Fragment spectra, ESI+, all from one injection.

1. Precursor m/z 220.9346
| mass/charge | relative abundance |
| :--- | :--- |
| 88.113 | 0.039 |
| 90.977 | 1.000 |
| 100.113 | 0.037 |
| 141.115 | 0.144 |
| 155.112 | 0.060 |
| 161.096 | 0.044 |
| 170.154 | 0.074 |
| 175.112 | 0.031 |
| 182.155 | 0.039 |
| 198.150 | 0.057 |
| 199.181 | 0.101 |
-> Not annotated. tR 5.8 min.

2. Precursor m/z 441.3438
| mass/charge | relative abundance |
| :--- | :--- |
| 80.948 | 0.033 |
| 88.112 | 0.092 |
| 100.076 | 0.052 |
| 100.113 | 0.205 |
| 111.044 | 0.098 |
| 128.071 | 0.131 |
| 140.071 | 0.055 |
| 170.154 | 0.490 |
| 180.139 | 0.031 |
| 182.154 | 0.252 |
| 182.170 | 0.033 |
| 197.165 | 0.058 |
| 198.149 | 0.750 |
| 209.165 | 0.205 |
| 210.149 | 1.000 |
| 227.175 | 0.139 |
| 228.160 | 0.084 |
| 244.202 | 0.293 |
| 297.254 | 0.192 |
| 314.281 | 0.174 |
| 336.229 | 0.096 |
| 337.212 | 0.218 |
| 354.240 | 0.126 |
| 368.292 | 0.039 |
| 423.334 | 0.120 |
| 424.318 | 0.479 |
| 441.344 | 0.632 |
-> C23H45N4O4+; most likely C23H44N4O4 as [M+H]+. No structure assigned. tR 5.9 min.
Fragment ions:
- 88.112 C5H14N+
- 100.076 C5H10NO+
- 100.113 C6H14N+
- 111.044 C6H7O2+
- 128.071 C6H10NO2+
- 140.071 C7H10NO2+
- 170.154 C10H20NO+
- 182.154 C11H20NO+
- 197.165 C11H21N2O+
- 198.149 C11H20NO2+
- 209.165 C12H21N2O+
- 210.149 C12H20NO2+
- 227.175 C12H23N2O2+
- 228.160 C12H22NO3+
- 244.202 C12H26N3O2+
- 297.254 C17H33N2O2+
- 314.281 C17H36N3O2+
- 354.240 C18H32N3O4+ (loss of C5H13N)
- 423.334 C23H43N4O3+ (loss of H2O)
- 424.318 C23H42N3O4+ (loss of NH3)
- 441.344 C23H45N4O4+ (precursor)

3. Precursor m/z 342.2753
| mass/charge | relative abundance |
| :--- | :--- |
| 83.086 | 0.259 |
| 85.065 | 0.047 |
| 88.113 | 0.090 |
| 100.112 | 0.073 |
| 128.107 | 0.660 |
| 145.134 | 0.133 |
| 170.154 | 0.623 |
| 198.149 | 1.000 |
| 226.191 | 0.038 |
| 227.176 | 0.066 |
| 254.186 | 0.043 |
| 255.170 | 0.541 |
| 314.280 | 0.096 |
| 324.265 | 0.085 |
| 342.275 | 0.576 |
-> C18H36N3O3+; most likely C18H35N3O3 as [M+H]+. No structure assigned. tR 6.0 min.
Fragment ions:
- 83.086 C6H11+
- 85.065 C5H9O+
- 88.113 C5H14N+
- 100.112 C6H14N+
- 128.107 C7H14NO+
- 145.134 C7H17N2O+
- 170.154 C10H20NO+
- 198.149 C11H20NO2+
- 227.176 C12H23N2O2+
- 254.186 C13H24N3O2+ (loss of C5H12O)
- 255.170 C13H23N2O3+ (loss of C5H13N)
- 324.265 C18H34N3O2+ (loss of H2O)
- 342.275 C18H36N3O3+ (precursor)

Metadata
Source given for the study: environmental samples
Acquired on: Q Exactive
Preparation in this study: XAD resin in situ extraction of marine sediment; methanol elution; LC-MS/MS on Q Exactive.
Study design: Marine sediment was sampled with XAD resin used for in situ extraction of metabolites, and analysed by LC-MS/MS. Runs include sediment extracts, blanks, process controls and a QC.
Material: marine sediment
Extract: XAD resin in situ extraction
Project: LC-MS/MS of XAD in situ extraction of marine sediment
